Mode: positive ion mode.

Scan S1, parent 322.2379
>50% at m/z 322.238 [C19H32NO3+ precursor].
15-50% at m/z 221.154 [C14H21O2+].
<15% at m/z 81.070 [C6H9+]	83.086 [C6H11+]	85.065 [C5H9O+]	93.070 [C7H9+]	95.049 [C6H7O+]	95.086 [C7H11+]	97.065 [C6H9O+]	99.080 [C6H11O+]	105.070 [C8H9+]	107.086 [C8H11+]	109.065 [C7H9O+]	109.101 [C8H13+]	119.086 [C9H11+]	121.101 [C9H13+]	131.085 [C10H11+]	133.101 [C10H13+]	137.096 [C9H13O+]	145.101 [C11H13+]	165.127 [C11H17O+]	199.169 [C12H23O2+]	263.237 [C18H31O+]	287.164	287.200 [C19H27O2+]	304.228	305.174	305.211 [C19H29O3+].
The ion is C19H32NO3+. Observed at 592 s.

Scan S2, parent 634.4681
>50% at m/z 634.468 [C37H64NO7+ precursor].
<15% at m/z 79.054 [C6H7+]	81.070 [C6H9+]	88.039 [C3H6NO2+]	93.070 [C7H9+]	95.049 [C6H7O+]	95.086 [C7H11+]	97.065 [C6H9O+]	99.080 [C6H11O+]	105.070 [C8H9+]	107.086 [C8H11+]	109.101 [C8H13+]	119.086 [C9H11+]	121.101 [C9H13+]	133.101 [C10H13+]	135.080 [C9H11O+]	135.117 [C10H15+]	139.112 [C9H15O+]	147.117 [C11H15+]	159.116 [C12H15+]	161.132 [C12H17+]	173.132 [C13H17+]	175.148 [C13H19+]	184.073 [C9H12O4+•]	478.352 [C28H48NO5+]	580.440	598.447 [C37H60NO5+]	616.459 [C37H62NO6+].
Level 4: C37H63NO7 | [M+H]+. Observed at 594 s.

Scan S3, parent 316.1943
>50% at m/z 169.104 [C10H17S+]	215.110 [C11H19O2S+].
15-50% at m/z 186.131 [C10H20NS+]	232.136 [C11H22NO2S+].
<15% at m/z 86.096 [C5H12N+]	93.070	102.091 [C5H12NO+]	113.042 [C6H9S+]	127.057 [C7H11S+]	135.117 [C10H15+]	157.105 [C9H17S+]	181.122	187.115	270.188 [C15H28NOS+].
C16H30NO3S+; most likely C16H29NO3S as [M+H]+. No structure assigned. Observed at 594 s.

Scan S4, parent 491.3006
>50% at m/z 137.096 [C9H13O+]	263.164 [C16H23O3+].
15-50% at m/z 81.070 [C6H9+]	93.070 [C7H9+]	95.049 [C6H7O+]	95.085 [C7H11+]	105.070 [C8H9+]	107.086 [C8H11+]	109.065 [C7H9O+]	109.101 [C8H13+]	119.086 [C9H11+]	121.101 [C9H13+]	125.096 [C8H13O+]	133.101 [C10H13+]	135.081 [C9H11O+]	148.097	149.096 [C10H13O+]	153.091 [C9H13O2+]	165.091 [C10H13O2+]	167.107 [C10H15O2+]	223.132 [C13H19O3+]	307.153 [C17H23O5+]	319.192	363.179 [C20H27O6+]	375.217 [C22H31O5+]	455.279 [C28H39O5+]	473.131	473.293.
The ion is C28H43O7+. Observed at 597 s.

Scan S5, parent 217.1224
>50% at m/z 171.117 [C13H15+]	202.099 [C13H14O2+•]	217.123 [C14H17O2+ precursor].
15-50% at m/z 161.096 [C11H13O+]	189.127 [C13H17O+].
<15% at m/z 95.086 [C7H11+]	105.070 [C8H9+]	107.086 [C8H11+]	119.086 [C9H11+]	121.101 [C9H13+]	125.096 [C8H13O+]	129.070 [C10H9+]	131.086 [C10H11+]	133.101 [C10H13+]	135.080 [C9H11O+]	143.085 [C11H11+]	147.080 [C10H11O+]	147.117 [C11H15+]	156.093 [C12H12+•]	157.101 [C12H13+]	158.109	159.081 [C11H11O+]	159.117 [C12H15+]	173.132 [C13H17+]	174.104	175.112 [C12H15O+]	199.111 [C14H15O+]	199.148.
The ion is C14H17O2+. Observed at 604 s.

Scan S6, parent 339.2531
>50% at m/z 289.216 [C19H29O2+]	321.242 [C20H33O3+].
15-50% at m/z 81.070 [C6H9+]	93.070 [C7H9+]	95.085 [C7H11+]	105.070 [C8H9+]	107.086 [C8H11+]	109.065 [C7H9O+]	109.101 [C8H13+]	119.085 [C9H11+]	121.101 [C9H13+]	123.080 [C8H11O+]	131.086 [C10H11+]	133.101 [C10H13+]	145.101 [C11H13+]	147.117 [C11H15+]	165.127 [C11H17O+]	307.190.
<15% at m/z 85.065 [C5H9O+]	97.065 [C6H9O+]	123.117 [C9H15+]	135.080 [C9H11O+]	135.117 [C10H15+]	159.117 [C12H15+]	173.133 [C13H17+]	177.128 [C12H17O+]	261.222 [C18H29O+]	265.180 [C16H25O3+].
The ion is C20H35O4+. Observed at 605 s.

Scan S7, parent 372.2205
>50% at m/z 181.122 [C11H17O2+].
15-50% at m/z 115.039 [C5H7O3+].
<15% at m/z 81.070 [C6H9+]	83.086	89.060	93.070 [C7H9+]	95.049 [C6H7O+]	95.085 [C7H11+]	97.065 [C6H9O+]	105.070 [C8H9+]	107.085 [C8H11+]	109.065 [C7H9O+]	109.101 [C8H13+]	119.086 [C9H11+]	121.101 [C9H13+]	125.096 [C8H13O+]	133.086	133.101	135.081	135.117	147.117	149.096	157.068 [C8H13OS+]	274.148 [C13H24NO3S+]	291.159	305.211	323.185	372.223 [C19H34NO4S+ precursor].
Best formula C19H33NO4S as [M+H]+; not identified further. Observed at 614 s.

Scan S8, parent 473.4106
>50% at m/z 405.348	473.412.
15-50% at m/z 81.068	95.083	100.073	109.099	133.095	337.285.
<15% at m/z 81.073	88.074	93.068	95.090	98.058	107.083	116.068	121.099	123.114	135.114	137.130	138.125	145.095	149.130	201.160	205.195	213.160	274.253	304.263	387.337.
Unassigned. Observed at 615 s.

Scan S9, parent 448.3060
>50% at m/z 165.091 [C10H13O2+]	207.101 [C12H15O3+]	339.232 [C23H31O2+]	395.258 [C26H35O3+].
15-50% at m/z 81.034 [C5H5O+]	81.070 [C6H9+]	93.070 [C7H9+]	95.086 [C7H11+]	105.070 [C8H9+]	107.086 [C8H11+]	109.065 [C7H9O+]	112.112	119.085 [C9H11+]	133.101 [C10H13+]	145.065 [C10H9O+]	147.080 [C10H11O+]	161.096 [C11H13O+]	189.091 [C12H13O2+]	207.174 [C14H23O+]	223.112 [C16H15O+]	231.174 [C16H23O+]	283.206 [C20H27O+]	311.237 [C22H31O+]	321.221 [C23H29O+]	357.242 [C23H33O3+]	367.263 [C25H35O2+]	377.247 [C26H33O2+]	413.270 [C26H37O4+].
The ion is C26H42NO5+. Observed at 617 s.

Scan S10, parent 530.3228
>50% at m/z 86.096 [C5H12N+]	220.169 [C14H22NO+]	248.165 [C15H22NO2+]	266.175 [C15H24NO3+].
15-50% at m/z 79.054 [C6H7+]	107.086 [C8H11+]	135.080 [C9H11O+]	220.134	238.180 [C14H24NO2+]	513.296 [C29H41N2O6+].
<15% at m/z 81.070 [C6H9+]	89.060	91.054 [C7H7+]	93.070 [C7H9+]	95.049 [C6H7O+]	95.086 [C7H11+]	97.065 [C6H9O+]	105.070 [C8H9+]	109.065 [C7H9O+]	109.101 [C8H13+]	119.085 [C9H11+]	121.065 [C8H9O+]	121.101 [C9H13+]	133.101 [C10H13+]	147.116 [C11H15+]	149.096 [C10H13O+]	248.128 [C14H18NO3+]	414.227 [C24H32NO5+].
The ion is C29H44N3O6+. Observed at 619 s.

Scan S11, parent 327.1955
>50% at m/z 211.112 [C15H15O+]	295.169 [C20H23O2+]	327.195 [C21H27O3+ precursor].
15-50% at m/z 79.054 [C6H7+]	81.070 [C6H9+]	91.054 [C7H7+]	93.070 [C7H9+]	95.049 [C6H7O+]	95.085 [C7H11+]	105.070 [C8H9+]	107.085 [C8H11+]	109.065 [C7H9O+]	109.101 [C8H13+]	119.085 [C9H11+]	121.101 [C9H13+]	129.070 [C10H9+]	131.085 [C10H11+]	133.101 [C10H13+]	143.085 [C11H11+]	145.101 [C11H13+]	155.085 [C12H11+]	157.101 [C12H13+]	169.101 [C13H13+]	183.117 [C14H15+]	185.096 [C13H13O+]	193.101 [C15H13+]	199.112 [C14H15O+]	277.158 [C20H21O+].
The ion is C21H27O3+. Observed at 630 s.

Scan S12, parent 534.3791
>50% at m/z 534.378 [C31H52NO6+ precursor].
15-50% at m/z 516.368 [C31H50NO5+].
<15% at m/z 81.070 [C6H9+]	93.070 [C7H9+]	95.049 [C6H7O+]	95.085 [C7H11+]	105.070 [C8H9+]	107.085 [C8H11+]	112.076 [C6H10NO+]	113.096 [C7H13O+]	119.086 [C9H11+]	121.101 [C9H13+]	123.080 [C8H11O+]	133.101 [C10H13+]	135.117 [C10H15+]	141.091 [C8H13O2+]	145.101 [C11H13+]	147.117 [C11H15+]	156.102 [C8H14NO2+]	159.117 [C12H15+]	173.132 [C13H17+]	186.113 [C9H16NO3+]	190.159 [C13H20N+]	208.169 [C13H22NO+]	264.195 [C16H26NO2+]	282.206 [C16H28NO3+]	292.191 [C17H26NO3+]	498.357 [C31H48NO4+].
The ion is C31H52NO6+. Observed at 631 s.

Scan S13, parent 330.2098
>50% at m/z 169.104 [C10H17S+].
15-50% at m/z 90.055 [C3H8NO2+]	229.126 [C12H21O2S+]	246.152 [C12H24NO2S+]	270.188 [C15H28NOS+].
<15% at m/z 91.054	93.070	102.091 [C5H12NO+]	127.057 [C7H11S+]	135.117 [C10H15+]	157.104	186.131 [C10H20NS+]	215.110	330.210 [C17H32NO3S+ precursor].
The ion is C17H32NO3S+. Observed at 631 s.

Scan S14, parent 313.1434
>50% at m/z 91.054 [C7H7+].
15-50% at m/z 149.023 [C8H5O3+].
<15% at m/z 123.044 [C7H7O2+]	133.101 [C10H13+]	241.122 [C16H17O2+]	257.153 [C17H21O2+].
The ion is C19H21O4+. Likely class: Benzene and substituted derivatives. Observed at 632 s.

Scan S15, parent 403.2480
>50% at m/z 403.248 [C24H35O5+ precursor].
15-50% at m/z 99.044 [C5H7O2+]	175.112 [C12H15O+]	333.169 [C19H25O5+].
<15% at m/z 81.070 [C6H9+]	85.101 [C6H13+]	95.085 [C7H11+]	107.085 [C8H11+]	109.101 [C8H13+]	119.085 [C9H11+]	121.101 [C9H13+]	133.101 [C10H13+]	147.117 [C11H15+]	149.096 [C10H13O+]	157.101 [C12H13+]	159.117 [C12H15+]	161.096 [C11H13O+]	171.117 [C13H15+]	173.132 [C13H17+]	185.132 [C14H17+]	189.127 [C13H17O+]	195.101 [C11H15O3+]	217.122 [C14H17O2+]	245.190 [C17H25O+]	259.205 [C18H27O+]	305.211 [C19H29O3+]	319.154 [C18H23O5+]	385.234.
The ion is C24H35O5+. Observed at 632 s.

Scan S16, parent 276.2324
>50% at m/z 105.070 [C8H9+]	122.096 [C8H12N+ from *NCCc1ccccc1]	276.232 [C18H30NO+ precursor].
<15% at m/z 81.070 [C6H9+]	85.101 [C6H13+]	95.086 [C7H11+]	192.147	235.170.
[M+H]+, C18H29NO, CCCCCCCCCC(=O)NCCc1ccccc1, phenylethylamide 275 [level 2]. Compound class: Lipids and lipid-like molecules / Fatty Acyls. Observed at 633 s.

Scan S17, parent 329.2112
>50% at m/z 213.127 [C15H17O+]	297.185 [C20H25O2+].
15-50% at m/z 81.070 [C6H9+]	143.085 [C11H11+]	145.065 [C10H9O+]	157.065 [C11H9O+]	171.080 [C12H11O+]	185.096 [C13H13O+]	201.127 [C14H17O+]	279.174 [C20H23O+]	329.211 [C21H29O3+ precursor].
<15% at m/z 79.054 [C6H7+]	93.070 [C7H9+]	95.085 [C7H11+]	97.065 [C6H9O+]	105.070 [C8H9+]	107.085 [C8H11+]	109.065 [C7H9O+]	123.080 [C8H11O+]	129.070 [C10H9+]	131.085 [C10H11+]	144.057 [C10H8O+•]	145.101 [C11H13+]	147.080 [C10H11O+]	157.101 [C12H13+]	181.101 [C14H13+]	195.117 [C15H15+]	209.096.
The ion is C21H29O3+. Observed at 636 s.

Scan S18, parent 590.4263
>50% at m/z 89.060	133.086.
15-50% at m/z 85.101 [C6H13+]	87.044 [C4H7O2+]	97.065 [C6H9O+]	121.065 [C8H9O+]	165.091 [C10H13O2+]	177.112	247.206 [C17H27O+]	291.232 [C19H31O2+]	572.329	573.400 [C31H57O9+].
<15% at m/z 82.065	84.081	91.054 [C7H7+]	93.070 [C7H9+]	107.085 [C8H11+]	131.070 [C6H11O3+]	135.080 [C9H11O+]	147.080 [C10H11O+]	149.096 [C10H13O+]	163.112 [C11H15O+]	167.107 [C10H15O2+]	209.117 [C12H17O3+]	212.102	335.258	447.258 [C22H39O9+]	590.426 [C31H60NO9+ precursor].
The ion is C31H60NO9+. Likely class: Phenol ethers. Observed at 641 s.

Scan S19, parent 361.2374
>50% at m/z 297.185 [C20H25O2+]	329.211 [C21H29O3+]	361.237 [C22H33O4+ precursor].
15-50% at m/z 171.080 [C12H11O+]	213.127 [C15H17O+]	217.159 [C15H21O+]	245.154 [C16H21O2+]	269.190 [C19H25O+]	279.174 [C20H23O+]	311.200 [C21H27O2+].
<15% at m/z 81.070 [C6H9+]	91.054 [C7H7+]	93.070 [C7H9+]	95.086 [C7H11+]	107.086 [C8H11+]	119.086 [C9H11+]	131.086 [C10H11+]	145.065 [C10H9O+]	145.101 [C11H13+]	157.065 [C11H9O+]	161.060 [C10H9O2+]	181.101 [C14H13+]	185.096 [C13H13O+]	199.112 [C14H15O+]	201.127 [C14H17O+]	219.138 [C14H19O2+]	223.112	233.154 [C15H21O2+].
The ion is C22H33O4+. Observed at 642 s.

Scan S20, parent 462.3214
>50% at m/z 321.221	339.232	377.247 [C26H33O2+]	395.258 [C26H35O3+].
15-50% at m/z 81.070 [C6H9+]	93.070 [C7H9+]	95.086 [C7H11+]	105.070 [C8H9+]	107.085 [C8H11+]	109.101 [C8H13+]	119.086 [C9H11+]	143.085 [C11H11+]	145.065 [C10H9O+]	147.080 [C10H11O+]	167.085 [C13H11+]	181.101 [C14H13+]	185.096 [C13H13O+]	195.117 [C15H15+]	205.101 [C16H13+]	219.117 [C17H15+]	223.112 [C16H15O+]	233.133 [C18H17+]	283.205 [C20H27O+]	311.236 [C22H31O+]	413.270 [C26H37O4+].
<15% at m/z 131.085 [C10H11+]	171.080 [C12H11O+]	367.262 [C25H35O2+].
C27H44NO5+; most likely C27H40O5 as [M+NH4]+. No structure assigned. Observed at 648 s.

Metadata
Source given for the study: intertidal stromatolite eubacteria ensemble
Mass spectrometer: Q Exactive
Study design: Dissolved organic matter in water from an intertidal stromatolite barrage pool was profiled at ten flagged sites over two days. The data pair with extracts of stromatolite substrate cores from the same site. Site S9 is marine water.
Setting: marine water
Extract: methanol (100%)
Site: S9
Method: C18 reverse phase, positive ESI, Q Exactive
Material: pool water (dissolved organic matter)
Dataset: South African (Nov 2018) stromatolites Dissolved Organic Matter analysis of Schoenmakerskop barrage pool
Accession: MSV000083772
